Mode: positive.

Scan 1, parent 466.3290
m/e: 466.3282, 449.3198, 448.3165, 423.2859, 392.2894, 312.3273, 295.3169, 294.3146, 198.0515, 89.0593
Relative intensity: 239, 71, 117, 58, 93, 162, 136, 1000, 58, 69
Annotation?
C23H49NO6P+; most likely C23H48NO6P as [M+H]+. No structure assigned. Likely class: Glycerophospholipids. RT 4.7 min.
Peak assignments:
  198.0515 = C5H13NO5P+
  294.3146 = C20H40N+ (loss of C3H9O6P)
  423.2859 = C21H44O6P+ (loss of C2H5N)
  466.3282 = C23H49NO6P+ precursor
Candidates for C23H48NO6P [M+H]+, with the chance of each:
  CCCCCCCCC=CCCCCCCCCNCCOP(=O)(O)OCC(O)CO (in silico), p=0.09
  none of these, p=0.91

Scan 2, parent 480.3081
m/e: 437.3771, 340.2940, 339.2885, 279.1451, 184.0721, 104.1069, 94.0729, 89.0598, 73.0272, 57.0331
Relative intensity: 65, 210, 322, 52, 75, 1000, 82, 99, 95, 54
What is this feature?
Ion formula C23H47NO7P+; adduct and structure open. Likely class: Glycerophospholipids. RT 2.5 min.
Peak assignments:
  57.0331 = C3H5O+
  89.0598 = C4H9O2+
  104.1069 = C5H14NO+
  184.0721 = C5H15NO4P+
  339.2885 = C21H39O3+ (loss of C2H8NO4P)

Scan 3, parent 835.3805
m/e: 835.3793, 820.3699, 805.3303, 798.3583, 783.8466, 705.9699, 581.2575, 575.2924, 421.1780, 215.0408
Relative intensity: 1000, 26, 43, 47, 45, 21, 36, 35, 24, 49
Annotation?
No annotation. RT 4.5 min.

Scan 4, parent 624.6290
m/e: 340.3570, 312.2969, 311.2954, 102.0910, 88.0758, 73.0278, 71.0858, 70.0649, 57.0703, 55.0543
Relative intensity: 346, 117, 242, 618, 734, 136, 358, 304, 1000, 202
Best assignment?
Ion formula C40H82NO3+; adduct and structure open. Likely class: Fatty Acyls. RT 10.4 min.
Peak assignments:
  55.0543 = C4H7+
  57.0703 = C4H9+
  70.0649 = C4H8N+
  71.0858 = C5H11+
  73.0278 = C3H5O2+
  88.0758 = C4H10NO+
  102.0910 = C5H12NO+
  340.3570 = C22H46NO+
Candidates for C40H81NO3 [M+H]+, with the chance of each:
  2-[2-hydroxyethyl(octadecyl)amino]ethyl octadecanoate, CCCCCCCCCCCCCCCCCCN(CCO)CCOC(=O)CCCCCCCCCCCCCCCCC, p=0.48
  none of these, p=0.52

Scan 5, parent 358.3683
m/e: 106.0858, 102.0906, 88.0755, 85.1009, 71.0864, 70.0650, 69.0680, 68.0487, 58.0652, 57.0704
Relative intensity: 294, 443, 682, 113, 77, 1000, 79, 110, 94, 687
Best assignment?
Ion formula C22H48NO2+; adduct and structure open. RT 3.2 min.
Peak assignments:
  57.0704 = C4H9+
  71.0864 = C5H11+
  85.1009 = C6H13+

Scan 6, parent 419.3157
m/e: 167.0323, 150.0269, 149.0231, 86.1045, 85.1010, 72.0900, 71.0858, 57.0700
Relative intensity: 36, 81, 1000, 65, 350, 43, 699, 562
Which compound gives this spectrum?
C26H43O4+ fits the precursor and fragments; [M+H]+ of C26H42O4. Structure not assigned. RT 10.0 min.
Peak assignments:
  57.0700 = C4H9+
  71.0858 = C5H11+
  85.1010 = C6H13+
  149.0231 = C8H5O3+

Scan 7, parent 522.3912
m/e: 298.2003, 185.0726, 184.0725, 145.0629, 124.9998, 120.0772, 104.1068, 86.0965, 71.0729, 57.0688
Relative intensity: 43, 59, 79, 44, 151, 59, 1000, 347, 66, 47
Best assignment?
[M+H]+ of LPC O-19:1, C27H56NO6P. RT 4.2 min.
Peak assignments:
  86.0965 = C5H12N+
  104.1068 = C5H14NO+
  124.9998 = C2H6O4P+
  184.0725 = C5H15NO4P+

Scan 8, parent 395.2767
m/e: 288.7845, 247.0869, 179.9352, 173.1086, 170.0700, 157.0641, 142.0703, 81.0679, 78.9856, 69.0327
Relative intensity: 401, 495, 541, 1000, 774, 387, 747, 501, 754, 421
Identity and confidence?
Not annotated. RT 3.6 min.

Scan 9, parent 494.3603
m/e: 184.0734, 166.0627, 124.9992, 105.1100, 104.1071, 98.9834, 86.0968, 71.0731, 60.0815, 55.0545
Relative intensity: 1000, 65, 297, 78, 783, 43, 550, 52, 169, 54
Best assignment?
[M+H]+ of LPC O-17:1, C25H52NO6P. RT 2.4 min.
Peak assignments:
  55.0545 = C4H7+
  60.0815 = C3H10N+
  86.0968 = C5H12N+
  98.9834 = H4O4P+
  104.1071 = C5H14NO+
  124.9992 = C2H6O4P+
  166.0627 = C5H13NO3P+
  184.0734 = C5H15NO4P+

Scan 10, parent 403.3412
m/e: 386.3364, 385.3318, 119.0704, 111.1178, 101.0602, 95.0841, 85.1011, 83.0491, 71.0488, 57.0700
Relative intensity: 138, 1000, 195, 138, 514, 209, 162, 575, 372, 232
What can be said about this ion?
C23H47O5+; most likely C23H46O5 as [M+H]+. No structure assigned. Likely class: Fatty Acyls. RT 7.2 min.
Peak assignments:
  57.0700 = C4H9+
  71.0488 = C4H7O+
  83.0491 = C5H7O+
  85.1011 = C6H13+
  101.0602 = C5H9O2+
  119.0704 = C5H11O3+
  385.3318 = C23H45O4+ (loss of H2O)
Candidates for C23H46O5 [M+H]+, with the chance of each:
  [3-hydroxy-2,2-bis(hydroxymethyl)propyl] octadecanoate, CCCCCCCCCCCCCCCCCC(=O)OCC(CO)(CO)CO, p=0.30
  CC(CCC(C(=O)OCC(CO)(CO)CO)C(C)CC(C)(C)C)CC(C)(C)C, p=0.08
  none of these, p=0.62

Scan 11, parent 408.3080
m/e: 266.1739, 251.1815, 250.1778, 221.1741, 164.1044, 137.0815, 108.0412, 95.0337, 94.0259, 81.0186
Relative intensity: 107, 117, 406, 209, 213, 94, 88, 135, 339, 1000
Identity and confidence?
Unknown. RT 7.1 min.

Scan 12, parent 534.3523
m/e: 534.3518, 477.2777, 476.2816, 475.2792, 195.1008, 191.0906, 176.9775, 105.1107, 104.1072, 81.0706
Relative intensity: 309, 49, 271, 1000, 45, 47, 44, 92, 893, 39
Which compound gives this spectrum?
C25H54NNaO7P+; most likely C25H54NO7P as [M+Na]+. No structure assigned. RT 2.1 min.
Peak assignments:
  104.1072 = C5H14NO+
  195.1008 = C11H15O3+
  475.2792 = C22H45NaO7P+ (loss of C3H9N)
  534.3518 = C25H54NNaO7P+ precursor
Candidates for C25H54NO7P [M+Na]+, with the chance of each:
  1-O-(2-methoxyhexadecyl)-glycerol-3-phosphocholine, CCCCCCCCCCCCCCC(COCC(O)COP(=O)([O-])OCC[N+](C)(C)C)OC, p=0.30
  CCCCCCCCCCCCCCCC(C)(O)OCC(O)COP(=O)([O-])OCC[N+](C)(C)C, p=0.06
  CCCCCCCCCCCCCCC(O)COCC(COP(=O)([O-])OCC[N+](C)(C)C)OC, p=0.06
  none of these, p=0.58

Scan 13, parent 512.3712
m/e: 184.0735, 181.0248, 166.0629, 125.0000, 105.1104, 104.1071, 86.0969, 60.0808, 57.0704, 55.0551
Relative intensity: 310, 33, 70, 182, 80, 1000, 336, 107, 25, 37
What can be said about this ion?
Ion formula C25H55NO7P+; adduct and structure open. Likely class: Glycerophospholipids. RT 2.1 min.
Peak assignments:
  60.0808 = C3H10N+
  86.0969 = C5H12N+
  104.1071 = C5H14NO+
  125.0000 = C2H6O4P+
  166.0629 = C5H13NO3P+
  184.0735 = C5H15NO4P+

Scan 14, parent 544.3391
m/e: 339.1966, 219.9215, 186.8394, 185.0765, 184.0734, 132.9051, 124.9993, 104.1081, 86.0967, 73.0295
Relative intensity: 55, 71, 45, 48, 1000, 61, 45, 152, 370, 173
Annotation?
Lipid: LPC 20:4 (C28H50NO7P, [M+H]+). RT 1.6 min.
Peak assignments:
  86.0967 = C5H12N+
  124.9993 = C2H6O4P+
  184.0734 = C5H15NO4P+

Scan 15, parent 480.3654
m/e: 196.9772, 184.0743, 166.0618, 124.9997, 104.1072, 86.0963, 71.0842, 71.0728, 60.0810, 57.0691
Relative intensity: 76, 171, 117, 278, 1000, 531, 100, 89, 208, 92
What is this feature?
Ion formula C26H51NNaO5+; adduct and structure open. This ion alone may not settle the call. RT 2.7 min.
Peak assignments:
  57.0691 = C4H9+
  60.0810 = C3H10N+
  86.0963 = C5H12N+
  104.1072 = C5H14NO+

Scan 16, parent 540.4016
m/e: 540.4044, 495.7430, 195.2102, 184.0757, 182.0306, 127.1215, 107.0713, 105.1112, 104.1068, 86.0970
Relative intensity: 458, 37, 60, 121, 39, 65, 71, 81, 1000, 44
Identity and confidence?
C27H59NO7P+; most likely C27H58NO7P as [M+H]+. No structure assigned. Likely class: Glycerophospholipids. RT 4.0 min.
Peak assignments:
  86.0970 = C5H12N+
  104.1068 = C5H14NO+
  195.2102 = C14H27+
  540.4044 = C27H59NO7P+ precursor
Candidates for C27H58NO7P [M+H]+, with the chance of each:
  CCCCCCCCCCCCCCCCC(COCC(O)COP(=O)([O-])OCC[N+](C)(C)C)OC (in silico), p=0.12
  CCCCCCCCCCCCCCCCCC(O)COCC(O)COP(=O)([O-])OCC[N+](C)(C)C (in silico), p=0.04
  none of these, p=0.84

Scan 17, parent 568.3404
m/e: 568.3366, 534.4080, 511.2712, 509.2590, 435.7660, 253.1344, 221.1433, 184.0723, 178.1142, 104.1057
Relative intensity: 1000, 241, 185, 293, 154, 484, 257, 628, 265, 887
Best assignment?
lysophosphatidylcholine; LPC 22:6; C30H50NO7P; [M+H]+. Double-bond position and branching are not determined. RT 1.9 min.
Peak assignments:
  184.0723 = C5H15NO4P+
  568.3366 = C30H51NO7P+ precursor

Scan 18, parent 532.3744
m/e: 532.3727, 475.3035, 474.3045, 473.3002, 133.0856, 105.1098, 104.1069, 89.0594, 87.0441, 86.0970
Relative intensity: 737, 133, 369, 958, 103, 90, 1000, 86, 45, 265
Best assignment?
Lipid LPC O-18:0 (C26H56NO6P, [M+Na]+), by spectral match. Branching and the place of the chain on the backbone are not determined. (ether lysophosphatidylcholine). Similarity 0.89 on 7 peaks. RT 4.7 min.
Peak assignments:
  86.0970 = C5H12N+
  104.1069 = C5H14NO+
  473.3002 = C23H47NaO6P+ (loss of C3H9N)
  532.3727 = C26H56NNaO6P+ precursor

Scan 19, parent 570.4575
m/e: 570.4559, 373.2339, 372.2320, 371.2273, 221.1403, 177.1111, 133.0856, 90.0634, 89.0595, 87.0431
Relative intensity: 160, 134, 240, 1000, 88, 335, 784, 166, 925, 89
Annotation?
C29H64NO9+; most likely C29H60O9 as [M+NH4]+. No structure assigned. RT 5.3 min.
Peak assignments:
  87.0431 = C4H7O2+
  89.0595 = C4H9O2+
  133.0856 = C6H13O3+
  177.1111 = C8H17O4+
  371.2273 = C16H35O9+ (loss of C13H29N)
  570.4559 = C29H64NO9+ precursor
Candidates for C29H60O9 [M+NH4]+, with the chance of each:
  CCCCCCCCCCCC(C)OCCOCCOCCOCCOCCOCCOCCOCCO, p=0.26
  CCCCCCCCCCCCCOCCOCCOCCOCCOCCOCCOCCOCCO, p=0.14
  CCCCCCCCCCC(CC)OCCOCCOCCOCCOCCOCCOCCOCCO (in silico), p=0.04
  CCCCCCC(CCCCCC)OCCOCCOCCOCCOCCOCCOCCOCCO (in silico), p=0.03
  none of these, p=0.53

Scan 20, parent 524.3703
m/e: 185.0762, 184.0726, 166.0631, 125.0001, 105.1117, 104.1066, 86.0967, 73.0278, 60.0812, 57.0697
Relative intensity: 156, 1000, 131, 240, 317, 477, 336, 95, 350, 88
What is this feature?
Lipid: LPC 18:0 (C26H54NO7P, [M+H]+). Branching and the place of the chain on the backbone are not determined. RT 4.3 min.
Peak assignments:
  57.0697 = C4H9+
  60.0812 = C3H10N+
  73.0278 = C3H5O2+
  86.0967 = C5H12N+
  104.1066 = C5H14NO+
  125.0001 = C2H6O4P+
  166.0631 = C5H13NO3P+
  184.0726 = C5H15NO4P+

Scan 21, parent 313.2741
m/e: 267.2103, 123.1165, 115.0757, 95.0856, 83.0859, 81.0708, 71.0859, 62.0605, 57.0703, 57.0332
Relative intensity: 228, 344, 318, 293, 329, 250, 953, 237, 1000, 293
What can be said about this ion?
Ion formula C19H37O3+; adduct and structure open. RT 6.3 min.
Peak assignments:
  57.0332 = C3H5O+
  57.0703 = C4H9+
  71.0859 = C5H11+
  83.0859 = C6H11+
  95.0856 = C7H11+
  115.0757 = C6H11O2+ (loss of C13H26O)
  123.1165 = C9H15+ (loss of C10H22O3)

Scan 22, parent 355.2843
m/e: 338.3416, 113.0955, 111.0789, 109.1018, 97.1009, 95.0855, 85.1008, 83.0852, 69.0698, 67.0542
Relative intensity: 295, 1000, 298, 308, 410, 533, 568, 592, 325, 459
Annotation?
Ion formula C21H39O4+; adduct and structure open. RT 3.7 min.
Peak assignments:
  67.0542 = C5H7+
  69.0698 = C5H9+
  83.0852 = C6H11+
  85.1008 = C6H13+
  95.0855 = C7H11+
  97.1009 = C7H13+
  109.1018 = C8H13+
  113.0955 = C7H13O+

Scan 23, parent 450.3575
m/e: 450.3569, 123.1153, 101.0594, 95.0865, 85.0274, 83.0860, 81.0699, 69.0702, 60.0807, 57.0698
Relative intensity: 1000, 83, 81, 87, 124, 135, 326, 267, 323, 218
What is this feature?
Ion formula C27H48NO4+; adduct and structure open. RT 1.9 min.
Peak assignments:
  57.0698 = C4H9+
  60.0807 = C3H10N+
  69.0702 = C5H9+
  81.0699 = C6H9+
  83.0860 = C6H11+
  85.0274 = C4H5O2+
  101.0594 = C5H9O2+
  450.3569 = C27H48NO4+ precursor

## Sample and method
Species: Tunicata
MS platform: 6545 Q-TOF LC/MS
Preparation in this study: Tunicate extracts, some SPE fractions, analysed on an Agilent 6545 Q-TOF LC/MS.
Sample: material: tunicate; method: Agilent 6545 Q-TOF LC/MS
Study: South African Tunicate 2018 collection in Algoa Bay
